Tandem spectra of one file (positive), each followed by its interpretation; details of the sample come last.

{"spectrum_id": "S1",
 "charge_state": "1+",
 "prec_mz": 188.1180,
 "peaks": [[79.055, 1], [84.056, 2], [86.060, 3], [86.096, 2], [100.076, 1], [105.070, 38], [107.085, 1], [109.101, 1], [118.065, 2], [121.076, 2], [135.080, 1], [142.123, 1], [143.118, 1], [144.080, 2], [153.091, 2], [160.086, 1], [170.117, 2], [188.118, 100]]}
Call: Composition C11H14N3+; not identified further. (p = 0.93). Observed at 1.9 min.
Peaks:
  188.118 precursor
  144.080 C10H10N+ (loss of CH4N2)
  121.076 C7H9N2+ (loss of C4H5N)
  118.065 C8H8N+ (loss of C3H6N2)
  105.070 C8H9+ (loss of C3H5N3)
  84.056 C3H6N3+

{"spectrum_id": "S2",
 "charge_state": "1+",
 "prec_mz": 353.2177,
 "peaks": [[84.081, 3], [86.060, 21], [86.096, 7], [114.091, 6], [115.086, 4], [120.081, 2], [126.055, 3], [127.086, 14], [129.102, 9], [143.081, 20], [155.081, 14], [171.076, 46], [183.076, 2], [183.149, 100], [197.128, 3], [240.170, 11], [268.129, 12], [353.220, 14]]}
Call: C17H29N4O4+; most likely C17H28N4O4 as [M+H]+. No structure assigned. Class: Carboxylic acids and derivatives. (p = 0.81). Observed at 2.0 min.
Peaks:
  353.220 precursor
  268.129 C12H18N3O4+ (loss of C5H11N)
  240.170 C12H22N3O2+
  183.149 C10H19N2O+
  171.076 C7H11N2O3+
  155.081 C7H11N2O2+
  143.081 C6H11N2O2+
  129.102 C6H13N2O+
  127.086 C6H11N2O+
  115.086 C5H11N2O+
  114.091 C6H12NO+
  86.096 C5H12N+
  86.060 C4H8NO+

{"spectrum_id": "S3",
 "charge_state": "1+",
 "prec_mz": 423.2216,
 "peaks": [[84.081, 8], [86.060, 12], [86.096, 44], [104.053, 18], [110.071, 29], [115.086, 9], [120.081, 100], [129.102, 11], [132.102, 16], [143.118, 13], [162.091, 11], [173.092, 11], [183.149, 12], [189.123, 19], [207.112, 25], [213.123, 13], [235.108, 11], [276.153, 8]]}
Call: C20H31N4O6+; most likely C20H30N4O6 as [M+H]+. No structure assigned. Class: Polypeptides. (p = 0.93). Observed at 2.1 min.
Peaks:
  235.108 C12H15N2O3+
  213.123 C10H17N2O3+
  207.112 C11H15N2O2+
  189.123 C8H17N2O3+
  183.149 C10H19N2O+
  173.092 C7H13N2O3+
  162.091 C10H12NO+
  143.118 C7H15N2O+
  132.102 C6H14NO2+
  129.102 C6H13N2O+
  120.081 C8H10N+
  115.086 C5H11N2O+
  110.071 C5H8N3+
  86.096 C5H12N+
  86.060 C4H8NO+
  84.081 C5H10N+

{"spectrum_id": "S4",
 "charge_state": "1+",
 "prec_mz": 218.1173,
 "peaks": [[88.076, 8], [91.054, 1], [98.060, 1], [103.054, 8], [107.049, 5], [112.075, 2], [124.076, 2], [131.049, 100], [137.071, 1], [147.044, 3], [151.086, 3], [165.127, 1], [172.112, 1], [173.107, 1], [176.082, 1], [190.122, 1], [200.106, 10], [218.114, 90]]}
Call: No annotation. Observed at 2.6 min.

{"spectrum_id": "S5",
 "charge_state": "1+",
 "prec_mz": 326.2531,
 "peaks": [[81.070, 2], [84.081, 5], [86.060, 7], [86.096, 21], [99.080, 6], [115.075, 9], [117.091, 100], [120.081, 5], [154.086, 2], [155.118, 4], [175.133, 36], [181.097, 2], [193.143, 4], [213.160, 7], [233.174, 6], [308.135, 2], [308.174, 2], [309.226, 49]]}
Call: Composition C15H36NO6+; not identified further. Class: Organooxygen compounds. (p = 1.00). Observed at 2.7 min.
Peaks:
  309.226 C15H33O6+ (loss of NH3)
  233.174 C12H25O4+ (loss of C3H11NO2)
  175.133 C9H19O3+
  117.091 C6H13O2+
  115.075 C6H11O2+
  99.080 C6H11O+

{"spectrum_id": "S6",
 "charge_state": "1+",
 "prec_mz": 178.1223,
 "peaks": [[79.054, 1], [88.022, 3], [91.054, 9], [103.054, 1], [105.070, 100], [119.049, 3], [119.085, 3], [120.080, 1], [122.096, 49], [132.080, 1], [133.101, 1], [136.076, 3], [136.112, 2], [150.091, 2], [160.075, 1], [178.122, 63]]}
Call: Level 2: N-Phenethylpropionamide | C11H15NO | [M+H]+ | CCC(=O)NCCc1ccccc1. (Benzenoids > Benzene and substituted derivatives). Observed at 2.8 min.
Peaks:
  178.122 precursor
  136.112 C9H14N+ (loss of C2H2O)
  136.076 C8H10NO+ (loss of C3H6)
  122.096 C8H12N+ (loss of C3H4O)
  119.085 C9H11+ (loss of C2H5NO)
  105.070 C8H9+ (loss of C3H7NO)
  103.054 C8H7+ (loss of C3H9NO)
  79.054 C6H7+ (loss of C5H9NO)

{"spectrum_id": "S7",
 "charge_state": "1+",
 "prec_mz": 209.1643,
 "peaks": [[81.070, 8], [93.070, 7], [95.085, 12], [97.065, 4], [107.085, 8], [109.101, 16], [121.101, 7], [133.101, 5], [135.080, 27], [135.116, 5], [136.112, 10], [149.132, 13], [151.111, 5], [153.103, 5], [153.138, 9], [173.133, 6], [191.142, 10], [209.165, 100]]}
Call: Ion formula probably C12H21N2O+. (p = 0.81). Observed at 3.1 min.
Peaks:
  209.165 precursor
  153.138 C9H17N2+ (loss of C3H4O)
  153.103 C8H13N2O+ (loss of C4H8)
  151.111 C10H15O+ (loss of C2H6N2)
  149.132 C11H17+ (loss of CH4N2O)
  136.112 C9H14N+ (loss of C3H7NO)
  135.116 C10H15+ (loss of C2H6N2O)
  135.080 C9H11O+ (loss of C3H10N2)
  133.101 C10H13+ (loss of C2H8N2O)
  121.101 C9H13+ (loss of C3H8N2O)
  109.101 C8H13+
  107.085 C8H11+
  97.065 C6H9O+
  95.085 C7H11+
  93.070 C7H9+
  81.070 C6H9+

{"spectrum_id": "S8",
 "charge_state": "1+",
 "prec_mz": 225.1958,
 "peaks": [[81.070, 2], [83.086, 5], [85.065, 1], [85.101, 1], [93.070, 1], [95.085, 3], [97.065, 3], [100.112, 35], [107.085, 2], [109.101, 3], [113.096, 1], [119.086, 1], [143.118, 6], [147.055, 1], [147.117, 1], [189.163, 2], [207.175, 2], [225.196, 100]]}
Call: Dicyclohexylurea, O=C(NC1CCCCC1)NC1CCCCC1; C13H24N2O, [M+H]+. No standard was run. Class: Organic carbonic acids and derivatives. (p = 0.92). Observed at 3.9 min.
Peaks:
  225.196 precursor
  143.118 C7H15N2O+ (loss of C6H10)
  109.101 C8H13+
  107.085 C8H11+
  100.112 C6H14N+
  97.065 C6H9O+
  95.085 C7H11+
  83.086 C6H11+
  81.070 C6H9+
Structure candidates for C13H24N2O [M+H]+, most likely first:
  Dicyclohexylurea, O=C(NC1CCCCC1)NC1CCCCC1, p=0.92
  none of these, p=0.08

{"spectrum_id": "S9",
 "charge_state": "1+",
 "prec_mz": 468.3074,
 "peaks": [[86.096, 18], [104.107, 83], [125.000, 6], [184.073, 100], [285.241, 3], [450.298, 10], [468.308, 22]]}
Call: Fragments are those of a lysophosphatidylcholine. Mass fits LPC 14:0, C22H46NO7P, as [M+H]+. Observed at 4.5 min.
Peaks:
  468.308 precursor
  450.298 C22H45NO6P+ (loss of H2O)
  184.073 C5H15NO4P+
  125.000 C2H6O4P+
  104.107 C5H14NO+
  86.096 C5H12N+

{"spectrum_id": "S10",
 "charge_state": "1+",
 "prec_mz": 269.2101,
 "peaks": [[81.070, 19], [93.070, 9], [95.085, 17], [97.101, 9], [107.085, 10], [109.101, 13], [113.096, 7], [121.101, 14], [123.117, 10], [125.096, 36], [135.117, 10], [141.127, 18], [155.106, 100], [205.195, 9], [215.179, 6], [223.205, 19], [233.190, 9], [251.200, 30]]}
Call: Composition C16H29O3+; not identified further. (p = 0.99). Observed at 5.0 min.
Peaks:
  251.200 C16H27O2+ (loss of H2O)
  233.190 C16H25O+ (loss of 2 H2O)
  223.205 C15H27O+ (loss of CH2O2)
  215.179 C16H23+ (loss of 3 H2O)
  205.195 C15H25+ (loss of CH2O2 + H2O)
  155.106 C9H15O2+
  141.127 C9H17O+
  135.117 C10H15+
  125.096 C8H13O+
  123.117 C9H15+
  121.101 C9H13+
  113.096 C7H13O+
  109.101 C8H13+
  107.085 C8H11+
  97.101 C7H13+
  95.085 C7H11+
  93.070 C7H9+
  81.070 C6H9+

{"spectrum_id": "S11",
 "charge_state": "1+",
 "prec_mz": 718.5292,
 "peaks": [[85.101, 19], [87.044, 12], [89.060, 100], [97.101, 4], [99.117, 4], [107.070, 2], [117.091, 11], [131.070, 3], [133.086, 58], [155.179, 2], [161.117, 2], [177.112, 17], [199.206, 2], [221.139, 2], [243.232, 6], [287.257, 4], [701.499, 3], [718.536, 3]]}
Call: C35H76NO13+; most likely C35H72O13 as [M+NH4]+. No structure assigned. Class: Organooxygen compounds. (p = 0.97). Observed at 5.4 min.
Peaks:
  718.536 precursor
  287.257 C17H35O3+
  243.232 C15H31O2+
  177.112 C8H17O4+
  133.086 C6H13O3+
  117.091 C6H13O2+
  89.060 C4H9O2+
  87.044 C4H7O2+
  85.101 C6H13+
Structure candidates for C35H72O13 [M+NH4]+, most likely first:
  CCCCCCCCCCCOCCOCCOCCOCCOCCOCCOCCOCCOCCOCCOCCOCCO, p=0.48
  none of these, p=0.52

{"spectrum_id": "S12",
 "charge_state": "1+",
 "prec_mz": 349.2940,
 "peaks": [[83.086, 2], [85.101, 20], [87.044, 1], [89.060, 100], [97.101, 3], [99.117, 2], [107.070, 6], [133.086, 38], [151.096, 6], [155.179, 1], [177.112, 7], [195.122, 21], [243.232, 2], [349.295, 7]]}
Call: Composition C19H41O5+; not identified further. Class: Organooxygen compounds. (p = 1.00). Observed at 5.5 min.
Peaks:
  349.295 precursor
  195.122 C8H19O5+
  151.096 C6H15O4+
  107.070 C4H11O3+
  85.101 C6H13+

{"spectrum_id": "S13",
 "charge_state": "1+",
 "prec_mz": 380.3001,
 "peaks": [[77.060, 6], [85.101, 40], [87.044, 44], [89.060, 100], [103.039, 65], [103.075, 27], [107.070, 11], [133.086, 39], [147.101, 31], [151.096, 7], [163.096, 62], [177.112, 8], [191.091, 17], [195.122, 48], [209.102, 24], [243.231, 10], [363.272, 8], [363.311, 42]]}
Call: C19H42NO6+; most likely C19H38O6 as [M+NH4]+. No structure assigned. Class: Carboxylic acids and derivatives. (p = 0.97). Observed at 5.5 min.
Peaks:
  363.272 C19H39O6+ (loss of NH3)
  243.231 C15H31O2+
  209.102 C8H17O6+
  195.122 C8H19O5+
  191.091 C8H15O5+
  177.112 C8H17O4+
  163.096 C7H15O4+
  151.096 C6H15O4+
  147.101 C7H15O3+
  133.086 C6H13O3+
  107.070 C4H11O3+
  103.075 C5H11O2+
  103.039 C4H7O3+
  89.060 C4H9O2+
  87.044 C4H7O2+
  85.101 C6H13+
  77.060 C3H9O2+
Structure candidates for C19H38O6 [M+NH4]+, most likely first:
  2-[2-[2-(2-undecoxyethoxy)ethoxy]ethoxy]acetic acid, CCCCCCCCCCCOCCOCCOCCOCC(=O)O, p=0.11
  none of these, p=0.89

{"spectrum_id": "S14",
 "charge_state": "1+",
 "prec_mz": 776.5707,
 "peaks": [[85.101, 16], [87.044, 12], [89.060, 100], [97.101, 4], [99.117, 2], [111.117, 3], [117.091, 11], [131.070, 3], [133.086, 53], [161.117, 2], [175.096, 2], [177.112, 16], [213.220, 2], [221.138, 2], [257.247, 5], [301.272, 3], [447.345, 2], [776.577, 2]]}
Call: C38H82NO14+; most likely C38H78O14 as [M+NH4]+. No structure assigned. Class: Organooxygen compounds. (p = 0.91). Observed at 5.7 min.
Peaks:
  776.577 precursor
  257.247 C16H33O2+
  177.112 C8H17O4+
  133.086 C6H13O3+
  117.091 C6H13O2+
  89.060 C4H9O2+
  87.044 C4H7O2+
  85.101 C6H13+
Structure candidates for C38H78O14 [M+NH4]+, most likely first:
  CCCCCCCCCCCCOCCOCCOCCOCCOCCOCCOCCOCCOCCOCCOCCOCCOCCO, p=0.30
  none of these, p=0.70

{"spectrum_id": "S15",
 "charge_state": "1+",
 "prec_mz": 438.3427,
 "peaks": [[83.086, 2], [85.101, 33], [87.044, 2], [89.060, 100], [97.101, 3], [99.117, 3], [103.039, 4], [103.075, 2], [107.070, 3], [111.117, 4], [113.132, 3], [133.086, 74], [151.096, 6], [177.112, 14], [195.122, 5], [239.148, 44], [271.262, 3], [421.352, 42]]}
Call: C22H48NO7+; most likely C22H44O7 as [M+NH4]+. No structure assigned. (p = 0.91). Observed at 5.8 min.
Peaks:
  239.148 C10H23O6+
  195.122 C8H19O5+
  177.112 C8H17O4+
  151.096 C6H15O4+
  133.086 C6H13O3+
  111.117 C8H15+
  89.060 C4H9O2+
  85.101 C6H13+
Structure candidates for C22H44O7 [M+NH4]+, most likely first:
  3,6,9,12,15-Pentaoxaheptacosanoicacid, CCCCCCCCCCCCOCCOCCOCCOCCOCC(=O)O, p=0.30
  CCCCCCCCCCCCOC(=O)COCCOCCOCCOCCO (in silico), p=0.03
  none of these, p=0.67

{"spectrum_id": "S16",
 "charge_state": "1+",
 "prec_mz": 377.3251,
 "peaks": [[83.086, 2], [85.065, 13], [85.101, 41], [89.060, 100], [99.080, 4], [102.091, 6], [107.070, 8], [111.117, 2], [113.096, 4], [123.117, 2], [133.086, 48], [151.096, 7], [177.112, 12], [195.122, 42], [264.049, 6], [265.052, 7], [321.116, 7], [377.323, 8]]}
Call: C21H45O5+; most likely C21H44O5 as [M+H]+. No structure assigned. Class: Organooxygen compounds. (p = 0.96). Observed at 5.9 min.
Peaks:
  377.323 precursor
  195.122 C8H19O5+
  151.096 C6H15O4+
  113.096 C7H13O+
  107.070 C4H11O3+
  85.101 C6H13+
  85.065 C5H9O+
Structure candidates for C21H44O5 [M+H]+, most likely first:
  2-[2-[2-(2-tridecoxyethoxy)ethoxy]ethoxy]ethanol, CCCCCCCCCCCCCOCCOCCOCCOCCO, p=0.43
  2-[2-[2-[2-(11-methyldodecoxy)ethoxy]ethoxy]ethoxy]ethanol, CC(C)CCCCCCCCCCOCCOCCOCCOCCO, p=0.05
  none of these, p=0.52

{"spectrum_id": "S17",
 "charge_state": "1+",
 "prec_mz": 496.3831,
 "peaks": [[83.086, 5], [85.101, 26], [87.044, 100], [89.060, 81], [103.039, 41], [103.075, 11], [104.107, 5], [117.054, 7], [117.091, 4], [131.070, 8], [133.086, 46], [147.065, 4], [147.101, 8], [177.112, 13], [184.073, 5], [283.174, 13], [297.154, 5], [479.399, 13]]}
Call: C25H54NO8+; most likely C25H50O8 as [M+NH4]+. No structure assigned. Class: Carboxylic acids and derivatives. (p = 0.93). Observed at 6.1 min.
Peaks:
  297.154 C12H25O8+
  283.174 C12H27O7+
  177.112 C8H17O4+
  147.101 C7H15O3+
  133.086 C6H13O3+
  131.070 C6H11O3+
  117.054 C5H9O3+
  103.075 C5H11O2+
  103.039 C4H7O3+
  89.060 C4H9O2+
  87.044 C4H7O2+
  85.101 C6H13+
  83.086 C6H11+
Structure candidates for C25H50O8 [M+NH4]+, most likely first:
  CCCCCCCCCCCCCOCCOCCOCCOCCOCCOCC(=O)O, p=0.07
  CCCCCCCCCCCCCOC(=O)COCCOCCOCCOCCOCCO (in silico), p=0.03
  none of these, p=0.90

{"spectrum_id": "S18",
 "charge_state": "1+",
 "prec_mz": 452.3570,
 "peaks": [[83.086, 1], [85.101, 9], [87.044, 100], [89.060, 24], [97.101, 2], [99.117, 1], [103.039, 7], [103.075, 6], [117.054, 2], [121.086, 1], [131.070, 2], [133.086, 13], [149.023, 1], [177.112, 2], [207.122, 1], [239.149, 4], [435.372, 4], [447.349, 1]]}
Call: C23H50NO7+; most likely C23H46O7 as [M+NH4]+. No structure assigned. (p = 0.97). Observed at 6.1 min.
Peaks:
  239.149 C10H23O6+
  133.086 C6H13O3+
  103.075 C5H11O2+
  103.039 C4H7O3+
  89.060 C4H9O2+
  87.044 C4H7O2+
  85.101 C6H13+
Structure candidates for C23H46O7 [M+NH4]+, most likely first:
  CCCCCCCCCCCOCCOCCOCCOCCOCCC(=O)OC (in silico), p=0.16
  none of these, p=0.84

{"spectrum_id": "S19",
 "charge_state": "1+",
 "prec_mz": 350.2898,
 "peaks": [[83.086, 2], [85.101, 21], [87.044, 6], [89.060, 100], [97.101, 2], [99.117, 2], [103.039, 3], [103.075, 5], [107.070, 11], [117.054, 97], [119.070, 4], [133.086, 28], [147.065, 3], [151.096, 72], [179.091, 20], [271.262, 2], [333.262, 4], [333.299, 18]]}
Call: C18H40NO5+; most likely C18H36O5 as [M+NH4]+. No structure assigned. Class: Carboxylic acids and derivatives. (p = 0.97). Observed at 6.1 min.
Peaks:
  179.091 C7H15O5+
  151.096 C6H15O4+
  117.054 C5H9O3+
  107.070 C4H11O3+
  103.075 C5H11O2+
  87.044 C4H7O2+
  85.101 C6H13+
Structure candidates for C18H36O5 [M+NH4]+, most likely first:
  CCCCCCCCCCCOCCOCCOCC(=O)OC (in silico), p=0.08
  CCCCCCCCCCCOCCOCCOCCOC=O (in silico), p=0.04
  none of these, p=0.88

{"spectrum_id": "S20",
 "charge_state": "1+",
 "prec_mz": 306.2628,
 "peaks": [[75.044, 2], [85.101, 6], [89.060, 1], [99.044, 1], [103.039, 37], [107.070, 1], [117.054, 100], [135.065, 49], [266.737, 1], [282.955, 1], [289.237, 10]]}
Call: C16H36NO4+; most likely C16H32O4 as [M+NH4]+. No structure assigned. (p = 0.95). Observed at 6.2 min.
Peaks:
  289.237 C16H33O4+ (loss of NH3)
  135.065 C5H11O4+
  117.054 C5H9O3+
  103.039 C4H7O3+
  85.101 C6H13+

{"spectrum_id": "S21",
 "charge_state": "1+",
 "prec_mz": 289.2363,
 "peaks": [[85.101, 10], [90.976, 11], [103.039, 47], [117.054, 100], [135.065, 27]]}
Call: C16H33O4+; most likely C16H32O4 as [M+H]+. No structure assigned. (p = 0.96). Observed at 6.2 min.
Peaks:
  135.065 C5H11O4+
  117.054 C5H9O3+
  103.039 C4H7O3+
  85.101 C6H13+

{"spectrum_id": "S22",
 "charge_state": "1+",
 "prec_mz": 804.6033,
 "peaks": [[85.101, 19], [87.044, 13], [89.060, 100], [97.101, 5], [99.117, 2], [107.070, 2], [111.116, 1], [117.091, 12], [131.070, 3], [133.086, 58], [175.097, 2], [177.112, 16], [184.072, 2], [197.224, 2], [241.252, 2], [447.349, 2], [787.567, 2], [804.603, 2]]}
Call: C40H86NO14+; most likely C40H82O14 as [M+NH4]+. No structure assigned. Class: Organooxygen compounds. (p = 0.93). Observed at 6.3 min.
Peaks:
  804.603 precursor
  177.112 C8H17O4+
  133.086 C6H13O3+
  117.091 C6H13O2+
  97.101 C7H13+
  89.060 C4H9O2+
  87.044 C4H7O2+
  85.101 C6H13+
Structure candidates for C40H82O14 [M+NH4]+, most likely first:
  CCCCCCCCCCCCCCOCCOCCOCCOCCOCCOCCOCCOCCOCCOCCOCCOCCOCCO, p=0.49
  none of these, p=0.51

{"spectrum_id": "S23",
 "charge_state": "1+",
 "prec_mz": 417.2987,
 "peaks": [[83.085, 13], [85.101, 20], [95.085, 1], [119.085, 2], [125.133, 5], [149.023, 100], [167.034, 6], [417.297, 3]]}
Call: C26H41O4+; most likely C26H40O4 as [M+H]+. No structure assigned. (p = 0.78). Observed at 6.4 min.
Peaks:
  417.297 precursor
  167.034 C8H7O4+
  149.023 C8H5O3+
  125.133 C9H17+
  85.101 C6H13+
  83.085 C6H11+
Structure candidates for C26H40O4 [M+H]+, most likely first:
  CCCCCC=CCCOC(=O)c1ccccc1C(=O)OCCCCCCCCC (in silico), p=0.13
  none of these, p=0.87

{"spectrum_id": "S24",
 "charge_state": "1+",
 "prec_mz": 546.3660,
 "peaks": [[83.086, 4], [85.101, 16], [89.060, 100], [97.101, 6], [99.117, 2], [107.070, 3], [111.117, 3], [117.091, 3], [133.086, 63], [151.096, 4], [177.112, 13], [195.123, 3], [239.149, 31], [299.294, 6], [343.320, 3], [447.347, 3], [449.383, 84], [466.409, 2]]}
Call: C25H56NO9S+; most likely C25H52O9S as [M+NH4]+. No structure assigned. Class: Organic sulfuric acids and derivatives. (p = 0.92). Observed at 6.6 min.
Peaks:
  449.383 C25H53O6+ (loss of H3NO3S)
  299.294 C19H39O2+
  239.149 C10H23O6+
  177.112 C8H17O4+
  151.096 C6H15O4+
  133.086 C6H13O3+
  97.101 C7H13+
  89.060 C4H9O2+
  85.101 C6H13+
Structure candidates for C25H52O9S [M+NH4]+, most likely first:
  CCCCCCCCCCCCCCCOCCOCCOCCOCCOCCOS(=O)(=O)O, p=0.47
  none of these, p=0.53

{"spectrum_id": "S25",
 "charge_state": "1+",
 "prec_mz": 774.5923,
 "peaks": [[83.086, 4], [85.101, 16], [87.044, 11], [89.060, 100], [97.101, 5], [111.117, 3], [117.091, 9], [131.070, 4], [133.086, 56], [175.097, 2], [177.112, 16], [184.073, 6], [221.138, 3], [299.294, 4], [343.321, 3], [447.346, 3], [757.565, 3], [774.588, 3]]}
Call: C39H84NO13+; most likely C39H80O13 as [M+NH4]+. No structure assigned. Class: Organooxygen compounds. (p = 0.99). Observed at 6.6 min.
Peaks:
  774.588 precursor
  177.112 C8H17O4+
  133.086 C6H13O3+
  131.070 C6H11O3+
  117.091 C6H13O2+
  97.101 C7H13+
  89.060 C4H9O2+
  87.044 C4H7O2+
  85.101 C6H13+
Structure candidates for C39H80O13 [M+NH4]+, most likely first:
  CCCCCCCCCCCCCCCOCCOCCOCCOCCOCCOCCOCCOCCOCCOCCOCCOCCO, p=0.49
  none of these, p=0.51

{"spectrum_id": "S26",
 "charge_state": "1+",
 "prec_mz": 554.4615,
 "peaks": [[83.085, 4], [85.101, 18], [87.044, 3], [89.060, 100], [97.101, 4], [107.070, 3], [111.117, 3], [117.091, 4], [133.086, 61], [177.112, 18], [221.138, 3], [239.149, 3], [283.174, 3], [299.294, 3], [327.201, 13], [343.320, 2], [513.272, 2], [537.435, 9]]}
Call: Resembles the [M+NH4]+ spectrum of Polidocanol (CCCCCCCCCCCCOCCOCCOCCOCCOCCOCCOCCOCCOCCO, m/z 600.4681); the precursor differs by -CH2O2. (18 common, 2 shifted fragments) Likely C29H60O8, observed as [M+NH4]+. The formula is firmer than the structure. Observed at 6.7 min.
Peaks:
  537.435 C29H61O8+ (loss of NH3)
  327.201 C14H31O8+
  283.174 C12H27O7+
  239.149 C10H23O6+
  117.091 C6H13O2+
  111.117 C8H15+
  107.070 C4H11O3+
  97.101 C7H13+
  87.044 C4H7O2+
  85.101 C6H13+
  83.085 C6H11+

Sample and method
Source: Homo sapiens
Mass spectrometer: Q Exactive
Material: tooth powder
Clinical group: no disease reported
Extract: methanol-water (1:1)
Method: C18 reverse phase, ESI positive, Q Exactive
Title: phase2 1000 teeth
